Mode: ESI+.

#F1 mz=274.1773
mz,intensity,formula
72.0811,44,C4H10N+
84.0808,13,C5H10N+
86.0965,64,C5H12N+
115.0867,100,C5H11N2O+
129.1022,20,C6H13N2O+
132.1020,54,C6H14NO2+
143.0816,66,C6H11N2O2+
203.1388,22,C9H19N2O3+ loss of C3H5NO
232.9279,26,
250.9379,12,
-> Likely formula C12H23N3O4 ([M+H]+, ion C12H24N3O4+). RT 67 s.

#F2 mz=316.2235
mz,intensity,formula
70.0655,26,C4H8N+
72.0811,10,C4H10N+
84.0809,8,C5H10N+
86.0966,100,C5H12N+
129.1023,8,C6H13N2O+
157.0974,12,C7H13N2O2+
199.1806,37,C11H23N2O+
203.1393,6,C9H19N2O3+
227.1756,12,C12H23N2O2+ loss of C3H7NO2
229.1549,14,C11H21N2O3+ loss of C4H9NO
-> Likely formula C15H29N3O4 ([M+H]+, ion C15H30N3O4+). RT 86 s.

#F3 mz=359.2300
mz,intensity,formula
70.0655,24,C4H8N+
72.0811,100,C4H10N+
84.0809,12,C5H10N+
86.0966,45,C5H12N+
117.1024,13,C5H13N2O+
129.1023,14,C6H13N2O+
143.1179,11,C7H15N2O+
174.0874,6,C6H12N3O3+
228.1345,20,C10H18N3O3+
243.1339,6,C11H19N2O4+
-> Likely formula C16H30N4O5 ([M+H]+, ion C16H31N4O5+). RT 117 s.

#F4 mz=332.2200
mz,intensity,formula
72.0811,100,C4H10N+
74.0603,40,C3H8NO+
84.0809,10,C5H10N+
86.0966,35,C5H12N+
128.1070,39,C7H14NO+
132.1020,18,C6H14NO2+
173.1286,68,C8H17N2O2+
187.1443,9,C9H19N2O2+
201.1234,69,C9H17N2O3+
233.1497,47,C10H21N2O4+ loss of C5H9NO
-> Likely formula C15H29N3O5 ([M+H]+, ion C15H30N3O5+). RT 118 s.
Possible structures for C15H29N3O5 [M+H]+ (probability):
- Val-Thr-Leu, CC(C)CC(NC(=O)C(NC(=O)C(N)C(C)C)C(C)O)C(=O)O, p=13%
- Val-Thr-Ile, CCC(C)C(NC(=O)C(NC(=O)C(N)C(C)C)C(C)O)C(=O)O, p=5%
- not listed, p=82%

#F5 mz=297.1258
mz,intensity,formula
56.0500,40,C3H6N+
70.0655,17,C4H8N+
72.0812,11,C4H10N+
84.0811,17,C5H10N+
86.0966,31,C5H12N+
104.0529,100,C4H10NS+
120.0809,24,C8H10N+
166.0864,13,C9H12NO2+
173.1289,10,
297.1239,31,precursor
-> Tentative: H-Met-Phe-OH (C14H20N2O3S, [M+H]+), CSCCC(N)C(=O)NC(Cc1ccccc1)C(=O)O, or a close isomer. RT 124 s.

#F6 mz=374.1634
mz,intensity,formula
213.1276,7,C15H17O+
241.1224,33,C16H17O2+
259.1327,48,C16H19O3+
260.1368,10,
277.1434,7,C16H21O4+ loss of CH7NO2S
321.1154,27,C17H21O4S+ loss of 2 H2O + NH3
339.1265,100,C17H23O5S+ loss of H2O + NH3
340.1296,21,
357.1367,11,C17H25O6S+ loss of NH3
374.1633,13,precursor
-> Likely formula C17H24O6S ([M+NH4]+, ion C17H28NO6S+). RT 177 s.

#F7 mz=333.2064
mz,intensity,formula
95.0856,49,C7H11+
107.0856,46,C8H11+
130.0652,45,
149.0961,46,C10H13O+
255.1134,40,
269.1898,86,C19H25O+ loss of CH2O2 + H2O
287.2006,45,C19H27O2+ loss of CH2O2
315.1953,65,C20H27O3+ loss of H2O
315.2323,44,
333.2067,100,precursor
-> Composition C20H29O4+; not identified further. RT 177 s.

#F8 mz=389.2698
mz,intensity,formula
95.0856,33,C7H11+
145.1012,23,C11H13+
147.1169,24,C11H15+
159.1169,23,C12H15+
335.2365,37,C24H31O+ loss of 3 H2O
353.2478,100,C24H33O2+ loss of 2 H2O
354.2509,28,
371.2587,74,C24H35O3+ loss of H2O
372.2613,24,
389.2712,23,precursor
-> Composition C24H37O4+; not identified further. RT 185 s.

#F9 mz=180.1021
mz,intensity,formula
56.9653,10,
97.9915,5,
105.0334,2,C7H5O+ loss of C3H9NO
116.0019,4,
120.0808,10,C8H10N+ loss of C2H4O2
121.0890,5,C8H11N+•
136.1120,3,C9H14N+ loss of CO2
138.0914,12,C8H12NO+ loss of C2H2O
162.0914,4,C10H12NO+ loss of H2O
180.1019,100,precursor
-> Composition C10H14NO2+; not identified further. RT 187 s.

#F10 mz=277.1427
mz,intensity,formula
81.0701,4,
107.0857,3,
135.0804,37,C9H11O+
136.0839,4,
161.0600,4,C10H9O2+
163.0755,100,C10H11O2+
164.0789,12,
259.1326,24,C16H19O3+ loss of H2O
260.1361,4,
277.1428,11,precursor
-> Composition C16H21O4+; not identified further. RT 188 s.

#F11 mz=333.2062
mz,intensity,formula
95.0856,35,C7H11+
105.0699,36,C8H9+
107.0856,36,C8H11+
145.1012,43,C11H13+
147.1169,35,C11H15+
251.1795,43,C19H23+ loss of CH6O4
269.1898,65,C19H25O+ loss of CH2O2 + H2O
297.1844,65,C20H25O2+ loss of 2 H2O
315.1956,100,C20H27O3+ loss of H2O
333.2058,87,precursor
-> Composition C20H29O4+; not identified further. RT 192 s.

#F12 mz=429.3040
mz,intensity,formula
81.0702,92,C6H9+
93.0702,55,C7H9+
95.0856,65,C7H11+
107.0856,57,C8H11+
109.1013,74,C8H13+
121.1014,52,C9H13+
145.1013,54,C11H13+
159.1167,50,C12H15+
411.2899,83,C27H39O3+ loss of H2O
429.3010,100,precursor
-> Composition C27H41O4+; not identified further. RT 199 s.

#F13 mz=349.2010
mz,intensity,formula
109.1013,58,C8H13+
161.0963,24,C11H13O+
243.1742,38,C17H23O+
267.1743,22,C19H23O+ loss of CH6O4
285.1845,100,C19H25O2+ loss of CH2O2 + H2O
286.1872,24,
289.1794,31,C18H25O3+ loss of C2H4O2
303.1949,68,C19H27O3+ loss of CH2O2
331.1902,79,C20H27O4+ loss of H2O
349.1996,83,precursor
-> Likely formula C20H28O5 ([M+H]+, ion C20H29O5+). RT 199 s.
Possible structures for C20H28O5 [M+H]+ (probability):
- Gibberellin A53, C=C1CC23CC1(O)CCC2C1(C)CCCC(C)(C(=O)O)C1C3C(=O)O, p=8%
- C=C1CC23CC1CCC2C1(CO)CCCC(C)(C(=O)O)C1C3C(=O)O, p=7%
- C=C1CC2(C=O)CC1CCC2C1(C)CCCC(C)(C(=O)O)C1C(=O)O, p=3%
- not listed, p=82%

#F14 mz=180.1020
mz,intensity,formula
56.9653,6,
97.9914,3,
105.0337,1,C7H5O+ loss of C3H9NO
116.0021,2,
120.0808,11,C8H10N+ loss of C2H4O2
121.0891,5,C8H11N+•
121.1013,1,C9H13+ loss of CHNO2
138.0915,1,C8H12NO+ loss of C2H2O
162.0916,5,C10H12NO+ loss of H2O
180.1020,100,precursor
-> Composition C10H14NO2+; not identified further. RT 201 s.

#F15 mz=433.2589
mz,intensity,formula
81.0701,42,C6H9+
95.0857,56,C7H11+
107.0856,41,C8H11+
109.1013,34,C8H13+
121.1013,34,C9H13+
379.2262,44,C25H31O3+ loss of 3 H2O
397.2373,97,C25H33O4+ loss of 2 H2O
415.2478,100,C25H35O5+ loss of H2O
416.2510,36,
433.2629,46,precursor
-> Composition C25H37O6+; not identified further. RT 201 s.
Possible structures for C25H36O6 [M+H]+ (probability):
- Erinacine E, CC(C)C1=C2C3CC=C4C(O)C5(O)COC6OC(C4C6(O)C5O)C3(C)CCC2(C)CC1, p=11%
- not listed, p=89%

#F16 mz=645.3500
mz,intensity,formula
70.0654,43,C4H8N+
72.0812,31,C4H10N+
86.0966,48,C5H12N+
126.0916,32,C7H12NO+
180.1019,100,C10H14NO2+
359.1599,32,C19H23N2O5+
377.1681,40,C14H25N4O8+
395.1831,44,
466.2340,42,C26H32N3O5+
502.2526,48,C26H36N3O7+
-> Composition C33H49N4O9+; not identified further. This ion alone may not settle the call. RT 202 s.

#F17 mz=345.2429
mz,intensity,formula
159.1170,37,C12H15+
161.1326,21,C12H17+
253.1950,73,C19H25+ loss of C3H8O3
271.2053,22,C19H27O+ loss of C3H6O2
281.2259,23,C21H29+ loss of CH2O2 + H2O
299.2364,25,C21H31O+ loss of CH2O2
309.2209,21,C22H29O+ loss of 2 H2O
327.2317,100,C22H31O2+ loss of H2O
328.2352,29,
345.2428,22,precursor
-> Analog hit: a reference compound | CC1(C(=O)O)CCCC2(C)C1CCC13CC(CCC21)C1(CO)OC31 | [M+H-H2O]+ | delta +28.0313 | +C2H4. (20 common, 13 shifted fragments) Ion formula C22H33O3+. The scaffold is a hypothesis. RT 203 s.

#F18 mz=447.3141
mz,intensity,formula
81.0701,57,C6H9+
95.0855,53,C7H11+
107.0855,43,C8H11+
109.1013,100,C8H13+
121.1013,42,C9H13+
159.1170,38,C12H15+
322.0858,74,
411.2913,98,C27H39O3+ loss of 2 H2O
412.2952,36,
429.3043,83,
-> Composition C27H43O5+; not identified further. RT 204 s.

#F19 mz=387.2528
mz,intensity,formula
133.1013,71,C10H13+
145.1013,49,C11H13+
147.1169,31,C11H15+
151.1120,56,C10H15O+
157.1014,32,C12H13+
159.1170,41,C12H15+
333.2215,31,C24H29O+ loss of 3 H2O
351.2322,82,C24H31O2+ loss of 2 H2O
369.2428,100,C24H33O3+ loss of H2O
387.2533,74,precursor
-> Composition C24H35O4+; not identified further. RT 211 s.

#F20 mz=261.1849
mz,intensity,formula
81.0702,18,C6H9+
121.1013,7,C9H13+
133.1013,17,C10H13+
145.1013,11,C11H13+
159.1171,32,C12H15+
215.1799,100,C16H23+ loss of CH2O2
216.1832,19,
239.1121,7,
243.1745,11,C17H23O+ loss of H2O
261.1849,39,precursor
-> Likely formula C17H24O2 ([M+H]+, ion C17H25O2+). RT 211 s.

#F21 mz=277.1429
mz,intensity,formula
165.0911,29,C10H13O2+
189.0910,23,C12H13O2+ loss of C4H8O2
215.1058,21,C14H15O2+ loss of C2H6O2
217.1222,21,C14H17O2+ loss of C2H4O2
231.1381,100,C15H19O2+ loss of CH2O2
232.1415,18,
241.1223,35,C16H17O2+ loss of 2 H2O
246.1194,26,
259.1327,74,C16H19O3+ loss of H2O
277.1433,30,precursor
-> Likely formula C16H20O4 ([M+H]+, ion C16H21O4+). RT 215 s.
Possible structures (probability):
- CC1=C(C)C(=O)C(CCC2(C)CCC(=O)O2)=C(C)C1=O as [M+H]+, p=21%
- CC(=CCC1=C(C)C(=O)C(C)=C(C)C1=O)CCC(=O)O as [M+H]+, p=16%
- Tocopheronic acid, CC1=C(C)C(=O)C(CCC(C)(O)CCC(=O)O)=C(C)C1=O as [M+H-H2O]+, p=7%
- not listed, p=56%

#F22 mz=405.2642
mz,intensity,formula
95.0856,16,C7H11+
145.1012,16,C11H13+
173.0963,30,C12H13O+
175.1118,17,C12H15O+
191.1066,17,C12H15O2+
351.2321,27,C24H31O2+ loss of 3 H2O
369.2426,100,C24H33O3+ loss of 2 H2O
370.2458,31,
387.2532,57,C24H35O4+ loss of H2O
405.2642,29,precursor
-> Likely formula C24H36O5 ([M+H]+, ion C24H37O5+). RT 217 s.
Possible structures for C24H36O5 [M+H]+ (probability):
- 2beta,3beta-Dihydroxy-6-oxo-5alpha-chol-7-en-24-oic acid, CC(CCC(=O)O)C1CCC2C3=CC(=O)C4CC(O)C(O)CC4(C)C3CCC21C, p=32%
- 6,7-diketolithocholic acid, CC(CCC(=O)O)C1CCC2C3C(=O)C(=O)C4CC(O)CCC4(C)C3CCC12C, p=7%
- not listed, p=61%

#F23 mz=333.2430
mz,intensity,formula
93.0700,13,C7H9+
107.0856,15,C8H11+
121.1012,12,C9H13+
135.1168,15,C10H15+
147.1169,13,C11H15+
149.1326,17,C11H17+
161.1326,15,C12H17+
269.1893,15,C19H25O+ loss of C2H8O2
287.2000,18,C19H27O2+ loss of C2H6O
333.2419,100,precursor
-> Likely formula C21H32O3 ([M+H]+, ion C21H33O3+). RT 217 s.
Possible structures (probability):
- Alfaxalone, CC(=O)C1CCC2C3CCC4CC(O)CCC4(C)C3C(=O)CC12C as [M+H]+, p=30%
- CC(=O)C1=CC(O)C2C3CCC4CC(O)CCC4(C)C3CCC12C as [M+H]+, p=11%
- CC(=O)C12OC1CC1C3CCC4CC(O)CCC4(C)C3CCC12C as [M+H]+, p=6%
- CC12CCC3C(CCC4CC(O)CCC43C)C1CC=C2C(=O)CO as [M+H]+ (in silico), p=5%
- Tetrahydrodeoxycortisol, CC12CCC(O)CC1CCC1C2CCC2(C)C1CCC2(O)C(=O)CO as [M+H-H2O]+, p=4%
- not listed, p=44%

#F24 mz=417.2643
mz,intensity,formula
81.0701,22,C6H9+
95.0856,16,C7H11+
107.0856,19,C8H11+
109.1012,14,C8H13+
159.1168,14,C12H15+
363.2321,14,C25H31O2+ loss of 3 H2O
381.2430,41,C25H33O3+ loss of 2 H2O
399.2531,42,C25H35O4+ loss of H2O
400.2568,15,
417.2657,100,precursor
-> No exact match. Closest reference: Gitoxigenin, CC12CCC(O)CC1CCC1C2CCC2(C)C(C3=CC(=O)OC3)C(O)CC12O ([M+H-H2O]+ 373.2373), shifted by +44.0262 (+C2H4O). (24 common, 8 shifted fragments) That gives C25H37O5+. The scaffold is a hypothesis. RT 221 s.

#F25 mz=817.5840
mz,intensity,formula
81.0701,9,C6H9+
159.1170,10,C12H15+
161.1326,12,C12H17+
193.1223,5,C12H17O2+
301.2153,5,C20H29O2+
337.2525,7,C24H33O+
355.2635,100,C24H35O2+
356.2668,25,
373.2741,56,C24H37O3+
374.2774,14,
-> Composition C48H81O10+; not identified further. Class: Steroids and steroid derivatives. RT 222 s.
Possible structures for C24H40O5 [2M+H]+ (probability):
- cholic acid, CC(CCC(=O)O)C1CCC2C3C(O)CC4CC(O)CCC4(C)C3CC(O)C12C, p=30%
- not listed, p=70%

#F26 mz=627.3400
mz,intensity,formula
126.0913,20,C7H12NO+
180.1020,51,C10H14NO2+
309.1804,13,C16H25N2O4+
359.1600,20,C19H23N2O5+
377.1713,100,C19H25N2O6+
378.1742,23,
466.2350,22,
484.2422,14,C26H34N3O6+
502.2547,53,C26H36N3O7+
503.2575,12,
-> Likely formula C33H46N4O8 ([M+H]+, ion C33H47N4O8+). RT 223 s.

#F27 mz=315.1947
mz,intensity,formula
175.1119,12,C12H15O+
189.1274,7,C13H17O+
195.1169,28,C15H15+
213.1275,8,C15H17O+
251.1795,56,C19H23+ loss of CH2O2 + H2O
252.1828,13,
269.1898,100,C19H25O+ loss of CH2O2
270.1932,23,
297.1847,12,C20H25O2+ loss of H2O
315.1960,18,precursor
-> Composition C20H27O3+; not identified further. RT 226 s.

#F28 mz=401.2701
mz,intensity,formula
95.0856,34,
119.0855,33,C9H11+
169.1011,33,C13H13+
171.1169,63,C13H15+
243.1382,29,C16H19O2+
261.1499,37,C16H21O3+
365.2479,83,C25H33O2+ loss of 2 H2O
383.2589,100,C25H35O3+ loss of H2O
384.2636,28,
401.2721,77,precursor
-> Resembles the [M+H-H2O]+ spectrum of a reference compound (CC(C=CC(=O)O)C1CCC2C3C(=O)CC4CC(O)CCC4(C)C3CCC12C, m/z 371.2581); the precursor differs by +CH2O. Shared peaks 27, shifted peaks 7. Ion formula C25H37O4+. The formula is firmer than the structure. RT 228 s.

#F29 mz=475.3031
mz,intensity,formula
81.0701,69,C6H9+
93.0701,45,C7H9+
95.0855,75,C7H11+
107.0857,66,C8H11+
109.1012,100,C8H13+
121.1013,60,C9H13+
145.1011,51,C11H13+
159.1170,49,C12H15+
171.1168,47,C13H15+
457.2935,53,C28H41O5+ loss of H2O
-> Formula only (level 4): C28H42O6, [M+H]+. RT 229 s.

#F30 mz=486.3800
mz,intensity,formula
95.0856,16,C7H11+
109.1013,29,C8H13+
145.1013,16,C11H13+
159.1169,17,C12H15+
379.3000,70,
380.3033,23,
397.3105,87,C27H41O2+ loss of H11NO4
398.3137,29,
415.3212,100,C27H43O3+ loss of H9NO3
416.3245,30,
-> Likely formula C27H48O6 ([M+NH4]+, ion C27H52NO6+). RT 234 s.

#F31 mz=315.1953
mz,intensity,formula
81.0701,12,C6H9+
95.0856,13,C7H11+
175.1118,12,C12H15O+
195.1170,29,C15H15+
251.1794,61,C19H23+ loss of CH2O2 + H2O
252.1828,15,
269.1897,100,C19H25O+ loss of CH2O2
270.1931,24,
297.1844,24,C20H25O2+ loss of H2O
315.1960,20,precursor
-> Composition C20H27O3+; not identified further. RT 237 s.

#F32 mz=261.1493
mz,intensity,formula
119.0856,9,C9H11+
121.0649,5,C8H9O+
135.0805,10,C9H11O+
147.0805,100,C10H11O+
148.0838,11,
187.1481,5,C14H19+ loss of C2H2O3
215.1434,11,C15H19O+ loss of CH2O2
225.1275,5,C16H17O+ loss of 2 H2O
243.1380,19,C16H19O2+ loss of H2O
261.1486,44,precursor
-> Composition C16H21O3+; not identified further. RT 238 s.

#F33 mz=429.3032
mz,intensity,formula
81.0701,60,C6H9+
95.0856,65,C7H11+
107.0855,50,C8H11+
109.1012,51,C8H13+
121.1012,37,C9H13+
123.1169,38,C9H15+
147.1168,82,C11H15+
159.1170,40,C12H15+
411.2884,95,C27H39O3+ loss of H2O
429.3020,100,precursor
-> Composition C27H41O4+; not identified further. RT 241 s.

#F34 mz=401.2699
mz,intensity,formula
81.0702,54,C6H9+
95.0856,49,C7H11+
107.0856,50,C8H11+
109.1013,39,C8H13+
121.1011,35,C9H13+
133.1013,35,C10H13+
171.1169,54,C13H15+
365.2484,59,C25H33O2+ loss of 2 H2O
383.2590,100,C25H35O3+ loss of H2O
401.2711,55,precursor
-> Level 3: related to the [M+H-H2O]+ ion of 9-acetyl-17-hydroxy-10,14-dimethyl-20-oxahexacyclo[11.9.0.0<2,10>.0<4,9>.0<14, 19>.0<19,21>]docosane, CC(=O)C12CCCCC1CC1C3CC4OC45CC(O)CCC5(C)C3CCC12C, with +O2 (+31.9898 Da). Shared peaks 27, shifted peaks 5. That gives C25H37O4+. The formula is firmer than the structure. RT 241 s.

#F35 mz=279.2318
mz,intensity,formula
57.0704,16,C4H9+
67.0547,68,C5H7+
81.0702,100,C6H9+
93.0700,13,C7H9+
95.0856,89,C7H11+
107.0856,13,C8H11+
109.1014,38,C8H13+
123.1170,22,C9H15+
149.0236,48,
279.2324,28,precursor
-> Composition C18H31O2+; not identified further. RT 243 s.

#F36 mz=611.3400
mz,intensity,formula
126.0915,10,C7H12NO+
180.1021,100,C10H14NO2+
181.1050,10,
301.1542,13,C17H21N2O3+
319.1650,15,C17H23N2O4+
343.1656,45,C19H23N2O4+
344.1712,14,
361.1768,27,C19H25N2O5+
468.2509,22,
486.2601,28,C26H36N3O6+
-> Likely formula C33H46N4O7 ([M+H]+, ion C33H47N4O7+). RT 243 s.

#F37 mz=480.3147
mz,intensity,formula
75.0266,83,C3H7S+
95.0856,35,C7H11+
109.1012,27,C8H13+
157.1013,23,C12H13+
159.1170,24,C12H15+
307.2415,58,
325.2524,48,C23H33O+
335.2367,49,C24H31O+
353.2475,32,C24H33O2+
480.3143,100,precursor
-> Likely formula C27H45NO4S ([M+H]+, ion C27H46NO4S+). RT 245 s.
Possible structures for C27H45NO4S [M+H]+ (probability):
- CSCCNC(=O)C=CC(C)C1CCC2C3C(O)C(O)C4CC(O)CCC4(C)C3CCC12C (in silico), p=11%
- CSCCNC(=O)CC=C(C)C1CCC2C3C(O)CC4CC(O)CCC4(C)C3CC(O)C12C (in silico), p=4%
- not listed, p=85%

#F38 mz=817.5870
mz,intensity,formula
147.1168,5,C11H15+
159.1171,7,C12H15+
199.1481,5,C15H19+
213.1640,5,C16H21+
241.1953,4,C18H25+
337.2527,7,C24H33O+
355.2636,100,C24H35O2+
356.2669,23,
373.2740,46,C24H37O3+
374.2782,11,
-> Composition C48H81O10+; not identified further. Class: Steroids and steroid derivatives. RT 246 s.
Possible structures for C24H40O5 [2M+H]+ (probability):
- cholic acid, CC(CCC(=O)O)C1CCC2C3C(O)CC4CC(O)CCC4(C)C3CC(O)C12C, p=30%
- not listed, p=70%

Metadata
Species: Rattus norvegicus
Acquired on: Q Exactive
Run details: material: feces
Study: ONR RatStudy
Accession: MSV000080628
